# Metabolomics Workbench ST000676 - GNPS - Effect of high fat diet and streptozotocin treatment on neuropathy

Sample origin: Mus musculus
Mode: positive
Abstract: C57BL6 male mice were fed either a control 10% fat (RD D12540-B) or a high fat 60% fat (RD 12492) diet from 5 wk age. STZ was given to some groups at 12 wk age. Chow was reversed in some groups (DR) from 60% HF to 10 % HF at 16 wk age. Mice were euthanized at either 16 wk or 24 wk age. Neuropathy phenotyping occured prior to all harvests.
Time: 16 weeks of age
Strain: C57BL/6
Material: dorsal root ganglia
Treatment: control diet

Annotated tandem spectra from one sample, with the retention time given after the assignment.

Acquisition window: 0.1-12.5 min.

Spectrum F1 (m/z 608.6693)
strong (>30%): 608.6672 [C41H86NO+ precursor] 328.3574 [C21H46NO+]
medium (5-30%): 356.3895 [C23H50NO+]
weak (<5%): 370.4039 [C24H52NO+] 454.4983 [C30H64NO+]
Spectrum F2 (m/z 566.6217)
strong (>30%): 328.3566 [C21H46NO+] 566.6223 [C38H80NO+ precursor]
medium (5-30%): 356.3880 [C23H50NO+]
weak (<5%): 282.3142 [C19H40N+] 412.4487 520.5771
Spectrum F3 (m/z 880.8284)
strong (>30%): 880.8320 [C55H110NO6+ precursor] 579.5308
medium (5-30%): 607.5674 [C39H75O4+] 593.5513 [C38H73O4+] 551.5021 [C35H67O4+]
weak (<5%): 635.6027 822.6328
Spectrum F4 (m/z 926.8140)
strong (>30%): 926.8126 [C59H108NO6+ precursor]
medium (5-30%): 627.5295 536.6094 909.7854 [C59H105O6+ (loss of NH3)] 603.5317 [C39H71O4+] 577.5133 653.5455
weak (<5%): 605.5481 [C39H73O4+] 629.5480 [C41H73O4+] 625.5157 [C41H69O4+] 339.2861 601.5172 [C39H69O4+] 315.2681 [C22H35O+] 599.5053 [C39H67O4+] 575.5035 [C37H67O4+] 289.2507 655.5630 [C43H75O4+] 313.2716
Spectrum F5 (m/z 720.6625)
strong (>30%): 369.3512 [C27H45+] 720.6666 [C49H86NO2+ precursor] 605.5441
medium (5-30%): 579.5354 [C40H69NO+•] 661.5931 [C46H77O2+ (loss of C3H9N)]
weak (<5%): 243.2108 184.0740
Spectrum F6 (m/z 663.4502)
strong (>30%): 663.4510 [C42H64O4P+ precursor] 607.3891 [C38H56O4P+ (loss of C4H8)]
medium (5-30%): 495.2638 [C30H40O4P+] 551.3271 [C34H48O4P+] 439.2024 [C26H32O4P+]
weak (<5%): 383.1400 [C22H24O4P+] 327.0773
Spectrum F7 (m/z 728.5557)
strong (>30%): 728.5562 [C41H79NO7P+ precursor] 339.2892 [C21H39O3+]
medium (5-30%): 390.2759 [C20H41NO4P+]
weak (<5%): 710.5515 [C41H77NO6P+ (loss of H2O)] 587.5485 292.2995
Spectrum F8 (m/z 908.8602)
strong (>30%): 908.8565 [C57H114NO6+ precursor]
medium (5-30%): 607.5630 [C39H75O4+] 635.5967 [C41H79O4+] 579.5309
weak (<5%): 663.6266 [C43H83O4+] 551.5015 [C35H67O4+] 649.6068 523.4755 [C33H63O4+] 59.0628 563.5834 850.6484 850.6774 621.5772 691.6432 495.4413
Spectrum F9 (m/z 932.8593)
strong (>30%): 932.8605 [C59H114NO6+ precursor]
medium (5-30%): 633.5788 [C41H77O4+] 603.5307 631.5677 [C41H75O4+] 659.6015 [C43H79O4+] 635.5949 [C41H79O4+] 605.5527 [C39H73O4+]
weak (<5%): 592.6794 [C41H86N+] 661.6129 [C43H81O4+] 575.5009 [C37H67O4+] 607.5670 [C39H75O4+] 577.5154 915.8676 915.8438 687.6304 547.4571
Spectrum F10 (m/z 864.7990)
strong (>30%): 864.7981 [C54H106NO6+ precursor] 591.5300
medium (5-30%): 577.5186 [C37H69O4+] 565.5190 [C36H69O4+] 551.5013 [C35H67O4+] 563.5035 [C36H67O4+]
weak (<5%): 579.5336 [C37H71O4+] 605.5494 [C39H73O4+] 593.5533 [C38H73O4+] 619.5592 549.4903 [C35H65O4+] 535.4802
Spectrum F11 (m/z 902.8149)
strong (>30%): 603.5318 [C39H71O4+] 902.8133 [C57H108NO6+ precursor]
medium (5-30%): 605.5456 601.5181 [C39H69O4+] 885.7887 [C57H105O6+ (loss of NH3)] 629.5484 [C41H73O4+] 575.5020 [C37H67O4+]
weak (<5%): 577.5175 [C37H69O4+] 265.2527 [C18H33O+] 631.5640 339.2895 899.9269
Spectrum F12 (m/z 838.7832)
strong (>30%): 838.7798 [C52H104NO6+ precursor] 551.5077
medium (5-30%): 565.5233 579.5322 [C37H71O4+]
weak (<5%): 779.6034 537.4869 [C34H65O4+] 761.4922 779.5266 773.5527 753.5903 791.5684 593.5378 593.5623 655.5455 820.7211
Spectrum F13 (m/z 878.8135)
strong (>30%): 878.8147 [C55H108NO6+ precursor] 605.5482 [C39H73O4+] 577.5171 [C37H69O4+]
medium (5-30%): 579.5325 [C37H71O4+]
weak (<5%): 551.5015 [C35H67O4+] 607.5615
Spectrum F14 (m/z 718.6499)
strong (>30%): 369.3514 [C27H45+] 718.6486 [C49H84NO2+ precursor] 340.3574 [C22H46NO+]
medium (5-30%): 603.5343 [C42H69NO+•] 577.5181
weak (<5%): 701.6080
Spectrum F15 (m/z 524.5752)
strong (>30%): 524.5739 [C35H74NO+ precursor] 356.3886 [C23H50NO+] 328.3569 [C21H46NO+]
medium (5-30%): 370.4049 [C24H52NO+] 338.3779 [C23H48N+]
Spectrum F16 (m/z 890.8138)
strong (>30%): 890.8099 [C56H108NO6+ precursor]
medium (5-30%): 591.5336 [C38H71O4+] 564.6465 [C39H82N+] 617.5496 [C40H73O4+] 577.5204 [C37H69O4+] 603.5328 [C39H71O4+]
weak (<5%): 575.5024 [C37H67O4+] 589.5170 [C38H69O4+] 619.5563 565.6364 803.5583 873.8138 [C56H107NO5+•] 605.5627 593.5388 605.5323 593.5666 873.7509 603.5634
Spectrum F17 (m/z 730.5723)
strong (>30%): 730.5714 [C41H81NO7P+ precursor] 339.2881 [C21H39O3+]
medium (5-30%): 392.2910 [C20H43NO4P+]
weak (<5%): 712.5588 294.3138
Spectrum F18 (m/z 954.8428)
strong (>30%): 954.8452 [C61H112NO6+ precursor] 564.6400
medium (5-30%): 633.5789 [C41H77O4+] 937.8120 653.5482 [C43H73O4+]
weak (<5%): 872.7703 [C55H102NO6+ (loss of C6H10)] 627.5310 [C41H71O4+] 655.5630 [C43H75O4+] 605.5464 681.5756
Spectrum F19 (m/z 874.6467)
strong (>30%): 689.6401 874.6552 [C48H93NO10P+ precursor]
medium (5-30%): 575.5019 [C37H67O4+]
weak (<5%): 816.8859
Spectrum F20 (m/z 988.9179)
strong (>30%): 988.9234 [C63H122NO6+ precursor]
medium (5-30%): 689.6435 [C45H85O4+] 603.5335 [C39H71O4+] 687.6287 [C45H83O4+] 691.6535
weak (<5%): 659.5886 [C42H77NO4+•] 631.5651 [C41H75O4+] 717.6648 575.5129 985.7608 715.6669 970.9979 703.6526 717.6836
Spectrum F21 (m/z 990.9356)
strong (>30%): 990.9357 [C63H124NO6+ precursor]
medium (5-30%): 689.6400 605.5463 691.6547
weak (<5%): 661.6070 717.6679 [C46H87NO4+•] 633.5801 [C41H77O4+] 577.5201 [C37H69O4+] 648.7404 [C45H94N+] 719.6927 973.9299

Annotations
F1 (608.6693): Composition C41H86NO+; not identified further. RT = 684 s
F2 (566.6217): Composition C38H80NO+; not identified further. Likely class: Organonitrogen compounds. RT = 664 s.
Chance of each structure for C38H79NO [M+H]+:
0.07 N-ethyl-N-octadecyloctadecan-1-amine oxide, CCCCCCCCCCCCCCCCCC[N+]([O-])(CC)CCCCCCCCCCCCCCCCCC
0.05 N-ethoxy-N-octadecyloctadecan-1-amine, CCCCCCCCCCCCCCCCCCN(CCCCCCCCCCCCCCCCCC)OCC
0.88 not listed
F3 (880.8284): triacylglycerol; TG 52:0; C55H106O6; [M+NH4]+. RT = 663 s
F4 (926.8140): Level 3: TG 56:5 | C59H104O6 | [M+NH4]+. RT = 632 s
F5 (720.6625): Fragments are those of a cholesteryl ester. Mass fits CE 22:3, C49H82O2, as [M+NH4]+. Double-bond position and branching are not determined. RT = 665 s
F6 (663.4502): Tris(2,4-di-tert-butylphenyl)phosphate, C42H63O4P, [M+H]+, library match (level 2). SMILES CC(C)(C)c1ccc(OP(=O)(Oc2ccc(C(C)(C)C)cc2C(C)(C)C)Oc2ccc(C(C)(C)C)cc2C(C)(C)C)c(C(C)(C)C)c1. RT = 745 s
F7 (728.5557): C41H79NO7P+; most likely C41H78NO7P as [M+H]+. No structure assigned. RT = 639 s
F8 (908.8602): [M+NH4]+ of TG 54:0, C57H110O6 (rule-based lipid annotation). RT = 676 s
F9 (932.8593): Composition C59H114NO6+; not identified further. RT = 665 s
F10 (864.7990): triacylglycerol; TG 51:1; C54H102O6; [M+NH4]+. RT = 642 s
F11 (902.8149): triacylglycerol; TG 54:3; C57H104O6; [M+NH4]+. Sum composition; the individual chains are not resolved. RT = 638 s
F12 (838.7832): Level 3: TG 49:0 | C52H100O6 | [M+NH4]+. RT = 642 s
F13 (878.8135): Level 3: TG 52:1 | C55H104O6 | [M+NH4]+. Only the total of carbons and double bonds is known. RT = 650 s
F14 (718.6499): Composition C49H84NO2+; not identified further. Likely class: Steroids and steroid derivatives. RT = 652 s
F15 (524.5752): Composition C35H74NO+; not identified further. RT = 647 s
F16 (890.8138): Precursor ion composition C56H108NO6+; no structure assigned. RT = 645 s
F17 (730.5723): Composition C41H81NO7P+; not identified further. RT = 655 s
F18 (954.8428): Level 3: TG 58:5 | C61H108O6 | [M+NH4]+. Sum composition; the individual chains are not resolved. RT = 648 s
F19 (874.6467): phosphatidylserine; PS 42:1; C48H92NO10P; [M+H]+. RT = 699 s
F20 (988.9179): Level 3: TG 60:2 | C63H118O6 | [M+NH4]+. Sum composition; the individual chains are not resolved. RT = 694 s
F21 (990.9356): Level 3: TG 60:1 | C63H120O6 | [M+NH4]+. Only the total of carbons and double bonds is known. RT = 709 s
